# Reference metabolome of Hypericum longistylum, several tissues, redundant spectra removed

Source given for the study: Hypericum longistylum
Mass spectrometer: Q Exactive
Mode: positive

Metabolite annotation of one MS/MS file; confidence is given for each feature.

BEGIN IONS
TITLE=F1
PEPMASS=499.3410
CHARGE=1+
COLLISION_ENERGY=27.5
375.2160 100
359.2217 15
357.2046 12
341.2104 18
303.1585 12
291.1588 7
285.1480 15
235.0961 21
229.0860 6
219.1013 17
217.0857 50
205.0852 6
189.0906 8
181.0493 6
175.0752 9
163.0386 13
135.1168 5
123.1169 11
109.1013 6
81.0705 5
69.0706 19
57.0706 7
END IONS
Ion formula C31H47O5+; adduct and structure open.
Peaks:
  375.2160: C22H31O5+
  359.2217: C22H31O4+
  341.2104: C22H29O3+
  303.1585: C18H23O4+
  291.1588: C17H23O4+
  285.1480: C18H21O3+
  235.0961: C13H15O4+
  229.0860: C14H13O3+
  219.1013: C13H15O3+
  217.0857: C13H13O3+
  205.0852: C12H13O3+
  189.0906: C12H13O2+
  181.0493: C9H9O4+
  175.0752: C11H11O2+
  163.0386: C9H7O3+
  135.1168: C10H15+
  123.1169: C9H15+
  109.1013: C8H13+
  81.0705: C6H9+
  69.0706: C5H9+
  57.0706: C4H9+

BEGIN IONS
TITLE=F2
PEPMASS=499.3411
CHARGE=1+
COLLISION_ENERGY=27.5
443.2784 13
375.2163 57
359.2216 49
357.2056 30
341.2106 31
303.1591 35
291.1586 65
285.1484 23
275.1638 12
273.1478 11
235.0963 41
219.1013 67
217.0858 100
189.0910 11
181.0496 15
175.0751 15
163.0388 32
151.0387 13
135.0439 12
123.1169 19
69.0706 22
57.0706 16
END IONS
Ion formula C31H47O5+; adduct and structure open.
Peaks:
  443.2784: C27H39O5+
  375.2163: C22H31O5+
  359.2216: C22H31O4+
  357.2056: C22H29O4+
  341.2106: C22H29O3+
  303.1591: C18H23O4+
  291.1586: C17H23O4+
  285.1484: C18H21O3+
  275.1638: C17H23O3+
  273.1478: C17H21O3+
  235.0963: C13H15O4+
  219.1013: C13H15O3+
  217.0858: C13H13O3+
  189.0910: C12H13O2+
  181.0496: C9H9O4+
  175.0751: C11H11O2+
  163.0388: C9H7O3+
  151.0387: C8H7O3+
  135.0439: C8H7O2+
  123.1169: C9H15+
  69.0706: C5H9+
  57.0706: C4H9+

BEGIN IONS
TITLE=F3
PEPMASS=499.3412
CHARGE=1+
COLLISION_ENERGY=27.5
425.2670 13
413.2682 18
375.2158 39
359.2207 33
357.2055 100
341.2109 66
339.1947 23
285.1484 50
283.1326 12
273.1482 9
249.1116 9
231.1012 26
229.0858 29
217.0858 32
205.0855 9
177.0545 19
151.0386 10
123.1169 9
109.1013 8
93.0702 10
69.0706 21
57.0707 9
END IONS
Ion formula C31H47O5+; adduct and structure open.
Peaks:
  413.2682: C26H37O4+
  375.2158: C22H31O5+
  359.2207: C22H31O4+
  357.2055: C22H29O4+
  341.2109: C22H29O3+
  339.1947: C22H27O3+
  285.1484: C18H21O3+
  283.1326: C18H19O3+
  273.1482: C17H21O3+
  249.1116: C14H17O4+
  231.1012: C14H15O3+
  229.0858: C14H13O3+
  217.0858: C13H13O3+
  205.0855: C12H13O3+
  177.0545: C10H9O3+
  151.0386: C8H7O3+
  123.1169: C9H15+
  109.1013: C8H13+
  93.0702: C7H9+
  69.0706: C5H9+
  57.0707: C4H9+

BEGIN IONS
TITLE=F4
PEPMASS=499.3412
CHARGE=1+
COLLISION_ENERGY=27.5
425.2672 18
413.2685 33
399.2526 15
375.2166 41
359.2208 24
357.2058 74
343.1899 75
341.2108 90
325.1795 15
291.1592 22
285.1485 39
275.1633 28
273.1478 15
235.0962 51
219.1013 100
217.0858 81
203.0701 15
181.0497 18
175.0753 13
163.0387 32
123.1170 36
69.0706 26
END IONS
Ion formula C31H47O5+; adduct and structure open.
Peaks:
  413.2685: C26H37O4+
  399.2526: C25H35O4+
  375.2166: C22H31O5+
  359.2208: C22H31O4+
  357.2058: C22H29O4+
  343.1899: C21H27O4+
  341.2108: C22H29O3+
  325.1795: C21H25O3+
  291.1592: C17H23O4+
  285.1485: C18H21O3+
  273.1478: C17H21O3+
  235.0962: C13H15O4+
  219.1013: C13H15O3+
  217.0858: C13H13O3+
  203.0701: C12H11O3+
  181.0497: C9H9O4+
  175.0753: C11H11O2+
  163.0387: C9H7O3+
  123.1170: C9H15+
  69.0706: C5H9+

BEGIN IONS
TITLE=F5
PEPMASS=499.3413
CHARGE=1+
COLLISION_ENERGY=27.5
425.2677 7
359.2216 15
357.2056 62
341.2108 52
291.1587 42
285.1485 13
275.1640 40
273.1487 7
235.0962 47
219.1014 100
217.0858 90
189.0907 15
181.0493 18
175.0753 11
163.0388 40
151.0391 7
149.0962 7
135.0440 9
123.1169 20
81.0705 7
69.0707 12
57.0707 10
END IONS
Ion formula C31H47O5+; adduct and structure open.
Possible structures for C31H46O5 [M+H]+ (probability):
  13% C=C(C)C1CCC(C)(O)C1CC1=C(O)C(CC=C(C)C)(CC=C(C)C)C(=O)C(C(=O)C(C)CC)=C1O
  5% CCC(C)C(=O)C1=C(O)C(C2CC3(C(C)C)CCC2(C)O3)=C(O)C(CC=C(C)C)(CC=C(C)C)C1=O
  82% other
Peaks:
  425.2677: C27H37O4+
  359.2216: C22H31O4+
  357.2056: C22H29O4+
  341.2108: C22H29O3+
  291.1587: C17H23O4+
  285.1485: C18H21O3+
  275.1640: C17H23O3+
  273.1487: C17H21O3+
  235.0962: C13H15O4+
  219.1014: C13H15O3+
  217.0858: C13H13O3+
  189.0907: C12H13O2+
  181.0493: C9H9O4+
  175.0753: C11H11O2+
  163.0388: C9H7O3+
  151.0391: C8H7O3+
  149.0962: C10H13O+
  135.0440: C8H7O2+
  123.1169: C9H15+
  81.0705: C6H9+
  69.0707: C5H9+
  57.0707: C4H9+

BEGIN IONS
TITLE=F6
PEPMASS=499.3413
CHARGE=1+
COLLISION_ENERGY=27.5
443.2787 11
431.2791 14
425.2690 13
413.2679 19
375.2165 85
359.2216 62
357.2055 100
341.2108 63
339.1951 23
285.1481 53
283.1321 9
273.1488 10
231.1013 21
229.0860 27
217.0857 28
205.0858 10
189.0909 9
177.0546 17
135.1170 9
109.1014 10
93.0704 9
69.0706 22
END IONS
Ion formula C31H47O5+; adduct and structure open.
Peaks:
  443.2787: C27H39O5+
  431.2791: C26H39O5+
  425.2690: C27H37O4+
  413.2679: C26H37O4+
  375.2165: C22H31O5+
  359.2216: C22H31O4+
  357.2055: C22H29O4+
  341.2108: C22H29O3+
  339.1951: C22H27O3+
  285.1481: C18H21O3+
  283.1321: C18H19O3+
  273.1488: C17H21O3+
  231.1013: C14H15O3+
  229.0860: C14H13O3+
  217.0857: C13H13O3+
  205.0858: C12H13O3+
  189.0909: C12H13O2+
  177.0546: C10H9O3+
  135.1170: C10H15+
  109.1014: C8H13+
  93.0704: C7H9+
  69.0706: C5H9+

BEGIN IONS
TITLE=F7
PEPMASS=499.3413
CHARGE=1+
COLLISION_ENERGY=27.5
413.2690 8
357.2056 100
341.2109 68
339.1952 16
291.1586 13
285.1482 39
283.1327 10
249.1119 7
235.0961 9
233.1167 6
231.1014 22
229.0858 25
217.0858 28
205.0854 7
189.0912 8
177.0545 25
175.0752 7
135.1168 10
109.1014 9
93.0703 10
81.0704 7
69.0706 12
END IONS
Ion formula C31H47O5+; adduct and structure open.
Peaks:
  413.2690: C26H37O4+
  357.2056: C22H29O4+
  341.2109: C22H29O3+
  339.1952: C22H27O3+
  291.1586: C17H23O4+
  285.1482: C18H21O3+
  283.1327: C18H19O3+
  249.1119: C14H17O4+
  235.0961: C13H15O4+
  233.1167: C14H17O3+
  231.1014: C14H15O3+
  229.0858: C14H13O3+
  217.0858: C13H13O3+
  205.0854: C12H13O3+
  189.0912: C12H13O2+
  177.0545: C10H9O3+
  175.0752: C11H11O2+
  135.1168: C10H15+
  109.1014: C8H13+
  93.0703: C7H9+
  81.0704: C6H9+
  69.0706: C5H9+

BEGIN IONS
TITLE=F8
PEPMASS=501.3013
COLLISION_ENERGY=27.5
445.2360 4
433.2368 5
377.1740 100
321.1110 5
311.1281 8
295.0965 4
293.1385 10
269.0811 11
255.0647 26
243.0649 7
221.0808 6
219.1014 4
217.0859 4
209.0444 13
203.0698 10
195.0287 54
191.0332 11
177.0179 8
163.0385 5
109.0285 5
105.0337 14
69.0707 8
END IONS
Unassigned.

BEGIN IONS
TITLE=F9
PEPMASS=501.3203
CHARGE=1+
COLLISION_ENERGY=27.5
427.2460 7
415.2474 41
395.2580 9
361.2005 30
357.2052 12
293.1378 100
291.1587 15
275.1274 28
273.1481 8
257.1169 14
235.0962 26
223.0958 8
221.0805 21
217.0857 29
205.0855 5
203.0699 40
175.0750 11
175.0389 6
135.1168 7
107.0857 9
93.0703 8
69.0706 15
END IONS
Ion formula C30H45O6+; adduct and structure open. Likely class: Prenol lipids.
Peaks:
  415.2474: C25H35O5+
  395.2580: C26H35O3+
  361.2005: C21H29O5+
  357.2052: C22H29O4+
  293.1378: C16H21O5+
  291.1587: C17H23O4+
  275.1274: C16H19O4+
  273.1481: C17H21O3+
  257.1169: C16H17O3+
  235.0962: C13H15O4+
  223.0958: C12H15O4+
  221.0805: C12H13O4+
  217.0857: C13H13O3+
  205.0855: C12H13O3+
  203.0699: C12H11O3+
  175.0750: C11H11O2+
  175.0389: C10H7O3+
  135.1168: C10H15+
  107.0857: C8H11+
  93.0703: C7H9+
  69.0706: C5H9+

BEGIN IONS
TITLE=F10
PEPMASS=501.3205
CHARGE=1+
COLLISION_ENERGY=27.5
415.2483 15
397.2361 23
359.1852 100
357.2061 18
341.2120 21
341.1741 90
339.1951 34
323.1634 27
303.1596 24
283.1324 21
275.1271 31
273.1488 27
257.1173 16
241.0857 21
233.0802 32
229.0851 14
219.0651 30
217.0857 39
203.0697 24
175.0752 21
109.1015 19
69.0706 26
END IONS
Best ion formula, uncertain: C30H45O6+.
Peaks:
  415.2483: C25H35O5+
  359.1852: C21H27O5+
  357.2061: C22H29O4+
  341.2120: C22H29O3+
  341.1741: C21H25O4+
  339.1951: C22H27O3+
  303.1596: C18H23O4+
  283.1324: C18H19O3+
  275.1271: C16H19O4+
  273.1488: C17H21O3+
  257.1173: C16H17O3+
  241.0857: C15H13O3+
  233.0802: C13H13O4+
  219.0651: C12H11O4+
  217.0857: C13H13O3+
  203.0697: C12H11O3+
  175.0752: C11H11O2+
  109.1015: C8H13+
  69.0706: C5H9+

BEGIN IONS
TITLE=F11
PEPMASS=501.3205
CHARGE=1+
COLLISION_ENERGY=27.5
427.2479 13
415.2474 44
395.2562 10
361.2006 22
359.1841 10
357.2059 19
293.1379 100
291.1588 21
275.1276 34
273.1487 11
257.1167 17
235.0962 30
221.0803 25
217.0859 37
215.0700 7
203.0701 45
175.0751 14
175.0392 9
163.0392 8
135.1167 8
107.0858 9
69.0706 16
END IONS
Ion formula C30H45O6+; adduct and structure open. Likely class: Prenol lipids.
Peaks:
  427.2479: C26H35O5+
  415.2474: C25H35O5+
  361.2006: C21H29O5+
  357.2059: C22H29O4+
  293.1379: C16H21O5+
  291.1588: C17H23O4+
  275.1276: C16H19O4+
  273.1487: C17H21O3+
  257.1167: C16H17O3+
  235.0962: C13H15O4+
  221.0803: C12H13O4+
  217.0859: C13H13O3+
  215.0700: C13H11O3+
  203.0701: C12H11O3+
  175.0751: C11H11O2+
  175.0392: C10H7O3+
  163.0392: C9H7O3+
  135.1167: C10H15+
  107.0858: C8H11+
  69.0706: C5H9+

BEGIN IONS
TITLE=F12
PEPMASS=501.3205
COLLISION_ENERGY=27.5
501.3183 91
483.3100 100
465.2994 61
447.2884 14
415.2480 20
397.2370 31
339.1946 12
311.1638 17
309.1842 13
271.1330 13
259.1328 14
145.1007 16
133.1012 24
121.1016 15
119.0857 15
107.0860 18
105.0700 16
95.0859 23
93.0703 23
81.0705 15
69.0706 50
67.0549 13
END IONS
No confident match or formula.

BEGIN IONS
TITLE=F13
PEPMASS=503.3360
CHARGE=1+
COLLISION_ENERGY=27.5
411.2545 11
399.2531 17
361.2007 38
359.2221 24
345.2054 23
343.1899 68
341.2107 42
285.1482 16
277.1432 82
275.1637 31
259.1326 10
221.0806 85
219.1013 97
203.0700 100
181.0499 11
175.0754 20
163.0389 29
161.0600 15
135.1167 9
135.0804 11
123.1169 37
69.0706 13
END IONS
Ion formula C30H47O6+; adduct and structure open.
Peaks:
  399.2531: C25H35O4+
  361.2007: C21H29O5+
  359.2221: C22H31O4+
  345.2054: C21H29O4+
  343.1899: C21H27O4+
  341.2107: C22H29O3+
  285.1482: C18H21O3+
  277.1432: C16H21O4+
  275.1637: C17H23O3+
  259.1326: C16H19O3+
  221.0806: C12H13O4+
  219.1013: C13H15O3+
  203.0700: C12H11O3+
  181.0499: C9H9O4+
  175.0754: C11H11O2+
  163.0389: C9H7O3+
  161.0600: C10H9O2+
  135.1167: C10H15+
  135.0804: C9H11O+
  123.1169: C9H15+
  69.0706: C5H9+

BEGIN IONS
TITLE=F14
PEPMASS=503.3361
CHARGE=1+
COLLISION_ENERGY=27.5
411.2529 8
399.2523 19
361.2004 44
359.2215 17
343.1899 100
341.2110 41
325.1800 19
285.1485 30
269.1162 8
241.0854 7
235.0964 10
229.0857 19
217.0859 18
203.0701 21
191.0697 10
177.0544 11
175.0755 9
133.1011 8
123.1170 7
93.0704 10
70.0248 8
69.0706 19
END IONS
Ion formula C30H47O6+; adduct and structure open.
Peaks:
  399.2523: C25H35O4+
  361.2004: C21H29O5+
  359.2215: C22H31O4+
  343.1899: C21H27O4+
  341.2110: C22H29O3+
  285.1485: C18H21O3+
  241.0854: C15H13O3+
  235.0964: C13H15O4+
  229.0857: C14H13O3+
  217.0859: C13H13O3+
  203.0701: C12H11O3+
  191.0697: C11H11O3+
  177.0544: C10H9O3+
  175.0755: C11H11O2+
  133.1011: C10H13+
  123.1170: C9H15+
  93.0704: C7H9+
  69.0706: C5H9+

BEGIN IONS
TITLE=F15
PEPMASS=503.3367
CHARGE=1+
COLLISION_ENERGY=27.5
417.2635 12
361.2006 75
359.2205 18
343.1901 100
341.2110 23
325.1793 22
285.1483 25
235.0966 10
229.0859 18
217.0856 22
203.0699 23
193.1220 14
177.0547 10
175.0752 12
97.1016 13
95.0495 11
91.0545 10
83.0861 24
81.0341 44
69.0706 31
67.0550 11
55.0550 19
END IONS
Ion formula C30H47O6+; adduct and structure open.
Peaks:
  417.2635: C25H37O5+
  361.2006: C21H29O5+
  343.1901: C21H27O4+
  341.2110: C22H29O3+
  285.1483: C18H21O3+
  235.0966: C13H15O4+
  229.0859: C14H13O3+
  217.0856: C13H13O3+
  203.0699: C12H11O3+
  193.1220: C12H17O2+
  177.0547: C10H9O3+
  175.0752: C11H11O2+
  97.1016: C7H13+
  95.0495: C6H7O+
  91.0545: C7H7+
  83.0861: C6H11+
  81.0341: C5H5O+
  69.0706: C5H9+
  67.0550: C5H7+
  55.0550: C4H7+

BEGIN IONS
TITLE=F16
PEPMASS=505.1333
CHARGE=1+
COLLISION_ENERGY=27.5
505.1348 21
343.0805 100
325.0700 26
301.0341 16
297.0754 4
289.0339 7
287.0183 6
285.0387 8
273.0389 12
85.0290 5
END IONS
Ion formula C24H25O12+; adduct and structure open.
Peaks:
  505.1348: C24H25O12+ precursor
  343.0805: C18H15O7+
  325.0700: C18H13O6+
  301.0341: C15H9O7+
  297.0754: C17H13O5+
  289.0339: C14H9O7+
  285.0387: C15H9O6+
  273.0389: C14H9O6+
  85.0290: C4H5O2+

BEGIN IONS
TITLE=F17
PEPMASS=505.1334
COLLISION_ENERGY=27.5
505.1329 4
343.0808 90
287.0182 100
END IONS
No annotation.

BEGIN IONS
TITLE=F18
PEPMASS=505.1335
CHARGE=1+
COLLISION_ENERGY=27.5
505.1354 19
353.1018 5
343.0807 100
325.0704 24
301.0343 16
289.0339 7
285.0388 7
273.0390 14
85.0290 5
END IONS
Ion formula C24H25O12+; adduct and structure open.
Peaks:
  505.1354: C24H25O12+ precursor
  353.1018: C20H17O6+
  343.0807: C18H15O7+
  325.0704: C18H13O6+
  301.0343: C15H9O7+
  289.0339: C14H9O7+
  285.0388: C15H9O6+
  273.0390: C14H9O6+
  85.0290: C4H5O2+

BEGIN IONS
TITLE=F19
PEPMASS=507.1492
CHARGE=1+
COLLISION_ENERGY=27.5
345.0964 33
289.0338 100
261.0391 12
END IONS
Ion formula C24H27O12+; adduct and structure open. Likely class: Benzopyrans.
Peaks:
  345.0964: C18H17O7+
  289.0338: C14H9O7+
  261.0391: C13H9O6+

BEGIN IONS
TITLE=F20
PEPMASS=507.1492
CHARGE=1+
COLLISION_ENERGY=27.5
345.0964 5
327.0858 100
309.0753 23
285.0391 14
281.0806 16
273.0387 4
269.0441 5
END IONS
Likely formula C24H26O12 ([M+H]+, ion C24H27O12+). Likely class: Benzopyrans.
Peaks:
  345.0964: C18H17O7+
  327.0858: C18H15O6+
  309.0753: C18H13O5+
  285.0391: C15H9O6+
  281.0806: C17H13O4+
  273.0387: C14H9O6+
  269.0441: C15H9O5+

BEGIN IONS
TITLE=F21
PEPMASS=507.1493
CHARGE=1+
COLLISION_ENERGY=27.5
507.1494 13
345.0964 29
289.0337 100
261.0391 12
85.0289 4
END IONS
Ion formula C24H27O12+; adduct and structure open. Likely class: Benzopyrans.
Peaks:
  507.1494: C24H27O12+ precursor
  345.0964: C18H17O7+
  289.0337: C14H9O7+
  261.0391: C13H9O6+
  85.0289: C4H5O2+

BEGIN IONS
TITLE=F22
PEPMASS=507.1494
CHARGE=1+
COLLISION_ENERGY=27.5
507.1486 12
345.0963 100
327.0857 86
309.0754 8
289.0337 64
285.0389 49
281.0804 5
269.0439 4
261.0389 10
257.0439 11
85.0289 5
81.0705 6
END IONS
Ion formula C24H27O12+; adduct and structure open.
Peaks:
  507.1486: C24H27O12+ precursor
  345.0963: C18H17O7+
  327.0857: C18H15O6+
  309.0754: C18H13O5+
  289.0337: C14H9O7+
  285.0389: C15H9O6+
  281.0804: C17H13O4+
  269.0439: C15H9O5+
  261.0389: C13H9O6+
  257.0439: C14H9O5+
  85.0289: C4H5O2+
  81.0705: C6H9+

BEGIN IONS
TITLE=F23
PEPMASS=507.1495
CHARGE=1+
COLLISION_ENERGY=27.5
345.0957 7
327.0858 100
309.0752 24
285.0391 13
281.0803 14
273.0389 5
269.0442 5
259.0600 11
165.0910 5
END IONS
Likely formula C24H26O12 ([M+H]+, ion C24H27O12+). Likely class: Benzopyrans.
Peaks:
  327.0858: C18H15O6+
  309.0752: C18H13O5+
  285.0391: C15H9O6+
  281.0803: C17H13O4+
  273.0389: C14H9O6+
  269.0442: C15H9O5+
  259.0600: C14H11O5+
  165.0910: C10H13O2+

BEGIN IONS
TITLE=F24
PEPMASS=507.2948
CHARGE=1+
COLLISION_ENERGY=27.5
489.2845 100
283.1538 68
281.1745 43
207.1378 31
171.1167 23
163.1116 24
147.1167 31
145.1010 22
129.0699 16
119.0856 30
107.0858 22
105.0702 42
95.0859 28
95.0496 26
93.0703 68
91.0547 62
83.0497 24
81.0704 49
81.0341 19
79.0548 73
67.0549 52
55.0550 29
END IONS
Best ion formula, uncertain: C28H43O8+.
Peaks:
  489.2845: C28H41O7+
  283.1538: C15H23O5+
  281.1745: C16H25O4+
  207.1378: C13H19O2+
  171.1167: C13H15+
  163.1116: C11H15O+
  147.1167: C11H15+
  145.1010: C11H13+
  129.0699: C10H9+
  119.0856: C9H11+
  107.0858: C8H11+
  105.0702: C8H9+
  95.0859: C7H11+
  95.0496: C6H7O+
  93.0703: C7H9+
  91.0547: C7H7+
  83.0497: C5H7O+
  81.0704: C6H9+
  81.0341: C5H5O+
  79.0548: C6H7+
  67.0549: C5H7+
  55.0550: C4H7+

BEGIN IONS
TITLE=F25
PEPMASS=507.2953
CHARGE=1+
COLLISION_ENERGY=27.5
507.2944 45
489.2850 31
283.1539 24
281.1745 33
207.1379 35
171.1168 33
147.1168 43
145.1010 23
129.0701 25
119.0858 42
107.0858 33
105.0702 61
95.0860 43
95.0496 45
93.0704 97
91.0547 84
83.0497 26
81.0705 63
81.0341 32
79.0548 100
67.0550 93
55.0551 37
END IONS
Best ion formula, uncertain: C28H43O8+.
Peaks:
  507.2944: C28H43O8+ precursor
  489.2850: C28H41O7+
  283.1539: C15H23O5+
  281.1745: C16H25O4+
  207.1379: C13H19O2+
  171.1168: C13H15+
  147.1168: C11H15+
  145.1010: C11H13+
  129.0701: C10H9+
  119.0858: C9H11+
  107.0858: C8H11+
  105.0702: C8H9+
  95.0860: C7H11+
  95.0496: C6H7O+
  93.0704: C7H9+
  91.0547: C7H7+
  83.0497: C5H7O+
  81.0705: C6H9+
  81.0341: C5H5O+
  79.0548: C6H7+
  67.0550: C5H7+
  55.0551: C4H7+
